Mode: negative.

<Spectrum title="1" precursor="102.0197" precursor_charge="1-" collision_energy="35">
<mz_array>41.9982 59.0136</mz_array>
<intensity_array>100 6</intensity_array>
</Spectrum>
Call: Ion formula C3H4NO3-; adduct and structure open. (p = 0.97). Retention time: 15.1 min.

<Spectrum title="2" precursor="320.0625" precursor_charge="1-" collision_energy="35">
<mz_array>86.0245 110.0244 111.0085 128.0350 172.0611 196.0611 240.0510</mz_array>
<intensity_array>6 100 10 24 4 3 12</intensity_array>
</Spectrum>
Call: Ion C11H14NO10-, likely [M-H]- of C11H15NO10; structure open. (p = 1.00). Retention time: 12.8 min.
Chance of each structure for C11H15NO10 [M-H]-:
  O=C(O)CCC(NC(=O)CC(O)(CC(=O)O)C(=O)O)C(=O)O, p=0.47
  O=C(O)CCC(NC(=O)C(O)(CC(=O)O)CC(=O)O)C(=O)O, p=0.30
  other, p=0.23

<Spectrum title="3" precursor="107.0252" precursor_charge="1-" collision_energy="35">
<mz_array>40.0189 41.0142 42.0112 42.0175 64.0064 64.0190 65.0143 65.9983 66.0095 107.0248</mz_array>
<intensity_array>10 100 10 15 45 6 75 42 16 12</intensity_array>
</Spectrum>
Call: Ion formula C5H3N2O-; adduct and structure open. (p = 1.00). Retention time: 15.3 min.

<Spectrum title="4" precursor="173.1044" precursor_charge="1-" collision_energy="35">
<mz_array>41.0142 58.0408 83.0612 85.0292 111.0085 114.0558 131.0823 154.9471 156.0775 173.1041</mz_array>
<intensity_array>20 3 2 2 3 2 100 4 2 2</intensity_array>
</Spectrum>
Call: Ion formula C6H13N4O2-; adduct and structure open. Class: Carboxylic acids and derivatives. (p = 1.00). Retention time: 12.8 min.

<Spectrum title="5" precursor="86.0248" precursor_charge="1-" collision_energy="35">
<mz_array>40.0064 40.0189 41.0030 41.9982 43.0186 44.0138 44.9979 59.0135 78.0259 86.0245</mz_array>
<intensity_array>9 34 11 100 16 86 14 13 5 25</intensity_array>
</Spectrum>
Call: Ion formula C3H4NO2-; adduct and structure open. (p = 0.99). Retention time: 15.1 min.

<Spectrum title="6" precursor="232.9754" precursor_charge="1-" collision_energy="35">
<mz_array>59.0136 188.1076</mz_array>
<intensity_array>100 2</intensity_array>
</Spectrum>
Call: Unknown. Retention time: 15.0 min.

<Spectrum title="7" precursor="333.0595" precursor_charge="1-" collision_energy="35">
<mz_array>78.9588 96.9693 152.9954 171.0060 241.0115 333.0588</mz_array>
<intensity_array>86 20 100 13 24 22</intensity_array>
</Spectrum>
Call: Ion C9H18O11P-, likely [M-H]- of C9H19O11P; structure open. Class: Glycerophospholipids. (p = 0.99). Retention time: 12.8 min.
Chance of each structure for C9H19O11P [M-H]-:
  Glycerylphosphoinositol, O=P(O)(OCC(O)CO)OC1C(O)C(O)C(O)C(O)C1O, p=0.49
  O=P(O)(OCC(O)CO)OC1OC(CO)C(O)C(O)C1O, p=0.07
  O=P(O)(OC(CO)CO)OC1C(O)C(O)C(O)C(O)C1O (in silico), p=0.03
  other, p=0.41

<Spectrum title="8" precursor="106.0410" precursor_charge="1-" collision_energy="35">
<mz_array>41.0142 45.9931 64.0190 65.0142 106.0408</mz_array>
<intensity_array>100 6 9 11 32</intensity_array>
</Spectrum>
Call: Ion formula C5H4N3-; adduct and structure open. (p = 1.00). Retention time: 15.3 min.

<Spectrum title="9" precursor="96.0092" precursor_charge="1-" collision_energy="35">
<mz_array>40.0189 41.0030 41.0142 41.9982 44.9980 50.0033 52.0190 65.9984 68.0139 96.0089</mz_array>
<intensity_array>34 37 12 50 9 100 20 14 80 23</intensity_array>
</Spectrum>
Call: Ion formula C4H2NO2-; adduct and structure open. (p = 1.00). Retention time: 15.1 min.

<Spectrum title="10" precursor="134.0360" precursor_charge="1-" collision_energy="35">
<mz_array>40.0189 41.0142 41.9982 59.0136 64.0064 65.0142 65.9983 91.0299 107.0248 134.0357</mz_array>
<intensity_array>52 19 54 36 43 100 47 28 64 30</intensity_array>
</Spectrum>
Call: Ion C6H4N3O-, likely [M-H]- of C6H5N3O; structure open. (p = 1.00). Retention time: 15.3 min.

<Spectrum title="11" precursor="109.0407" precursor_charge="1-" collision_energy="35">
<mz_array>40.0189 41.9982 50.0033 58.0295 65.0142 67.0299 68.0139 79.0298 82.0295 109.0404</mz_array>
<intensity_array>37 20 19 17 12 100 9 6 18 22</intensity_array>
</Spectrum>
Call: Ion formula C5H5N2O-; adduct and structure open. (p = 1.00). Retention time: 15.2 min.

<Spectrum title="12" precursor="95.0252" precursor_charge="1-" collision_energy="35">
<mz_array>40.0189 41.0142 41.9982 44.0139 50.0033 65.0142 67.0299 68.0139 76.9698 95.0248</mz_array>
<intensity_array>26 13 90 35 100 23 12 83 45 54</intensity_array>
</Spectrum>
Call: Ion formula C4H3N2O-; adduct and structure open. (p = 1.00). Retention time: 15.2 min.

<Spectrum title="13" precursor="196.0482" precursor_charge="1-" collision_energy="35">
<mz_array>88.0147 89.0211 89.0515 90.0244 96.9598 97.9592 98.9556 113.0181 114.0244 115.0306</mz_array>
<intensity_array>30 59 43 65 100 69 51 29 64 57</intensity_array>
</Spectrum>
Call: No confident match or formula. Retention time: 12.9 min.

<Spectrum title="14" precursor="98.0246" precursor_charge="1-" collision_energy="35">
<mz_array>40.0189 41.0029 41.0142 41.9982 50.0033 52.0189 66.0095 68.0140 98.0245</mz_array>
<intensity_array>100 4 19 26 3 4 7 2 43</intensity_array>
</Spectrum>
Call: Ion formula C4H4NO2-; adduct and structure open. (p = 1.00). Retention time: 15.3 min.

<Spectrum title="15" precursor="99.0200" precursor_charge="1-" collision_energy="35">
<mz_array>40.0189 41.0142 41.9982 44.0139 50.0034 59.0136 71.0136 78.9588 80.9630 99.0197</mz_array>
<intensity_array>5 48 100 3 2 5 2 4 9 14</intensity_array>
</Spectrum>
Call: Ion C3H3N2O2-, likely [M-H]- of C3H4N2O2; structure open. (p = 0.97). Retention time: 15.3 min.
Chance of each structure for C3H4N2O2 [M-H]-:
  Hydantoin, O=C1CNC(=O)N1, p=0.15
  2-amino-1,3-oxazol-4-one, NC1=NC(=O)CO1, p=0.09
  N#CNC(=O)CO (in silico), p=0.07
  other, p=0.69

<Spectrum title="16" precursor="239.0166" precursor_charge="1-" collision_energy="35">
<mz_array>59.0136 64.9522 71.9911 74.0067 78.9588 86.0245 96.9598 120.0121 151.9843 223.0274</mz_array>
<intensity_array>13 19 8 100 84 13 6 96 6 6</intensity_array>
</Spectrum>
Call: Cystine, NC(CSSCC(N)C(=O)O)C(=O)O; C6H12N2O4S2, [M-H]-. No standard was run. Class: Carboxylic acids and derivatives. (p = 0.92). Retention time: 13.1 min.
Chance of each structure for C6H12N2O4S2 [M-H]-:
  Cystine, NC(CSSCC(N)C(=O)O)C(=O)O, p=0.92
  other, p=0.08

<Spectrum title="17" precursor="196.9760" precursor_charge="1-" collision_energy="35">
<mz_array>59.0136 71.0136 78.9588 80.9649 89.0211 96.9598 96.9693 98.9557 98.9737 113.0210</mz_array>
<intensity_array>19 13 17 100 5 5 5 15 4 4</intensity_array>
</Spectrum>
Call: Ion C4H5O7S-, likely [M-H]- of C4H6O7S; structure open. (p = 0.99). Retention time: 12.9 min.
Chance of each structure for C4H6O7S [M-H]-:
  Sulfosuccinic acid, O=C(O)CC(C(=O)O)S(=O)(=O)O, p=0.20
  other, p=0.80

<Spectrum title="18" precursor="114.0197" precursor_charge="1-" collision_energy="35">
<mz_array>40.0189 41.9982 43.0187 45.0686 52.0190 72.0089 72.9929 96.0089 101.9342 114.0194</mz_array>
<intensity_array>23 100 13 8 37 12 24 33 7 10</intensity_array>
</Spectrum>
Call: Ion C4H4NO3-, likely [M-H]- of C4H5NO3; structure open. (p = 0.99). Retention time: 15.1 min.
Chance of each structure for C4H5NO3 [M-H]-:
  3-cyano-2-hydroxypropanoic acid, N#CCC(O)C(=O)O (in silico), p=0.14
  N=C1CC(O)C(=O)O1 (in silico), p=0.03
  other, p=0.83

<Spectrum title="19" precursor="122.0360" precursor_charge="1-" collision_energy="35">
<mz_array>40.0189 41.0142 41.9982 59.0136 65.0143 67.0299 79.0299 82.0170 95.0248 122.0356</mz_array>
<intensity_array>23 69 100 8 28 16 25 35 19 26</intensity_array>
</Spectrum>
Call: Ion formula C5H4N3O-; adduct and structure open. (p = 1.00). Retention time: 15.3 min.

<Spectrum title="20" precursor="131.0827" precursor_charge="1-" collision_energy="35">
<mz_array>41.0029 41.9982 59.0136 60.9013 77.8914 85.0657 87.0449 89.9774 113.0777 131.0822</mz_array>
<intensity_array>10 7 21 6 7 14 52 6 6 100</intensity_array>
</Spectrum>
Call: Ion C5H11N2O2-, likely [M-H]- of C5H12N2O2; structure open. (p = 0.94). Retention time: 12.8 min.

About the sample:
Species: Homo sapiens
Acquired on: Thermo Orbitrap Fusion Lumos Tribrid
Preparation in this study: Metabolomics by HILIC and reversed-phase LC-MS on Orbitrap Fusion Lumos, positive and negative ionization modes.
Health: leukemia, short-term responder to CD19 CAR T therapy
Material: CAR-T cells
Treatment: rapamycin (mTOR inhibitor)
Method: HILIC negative mode
Dataset: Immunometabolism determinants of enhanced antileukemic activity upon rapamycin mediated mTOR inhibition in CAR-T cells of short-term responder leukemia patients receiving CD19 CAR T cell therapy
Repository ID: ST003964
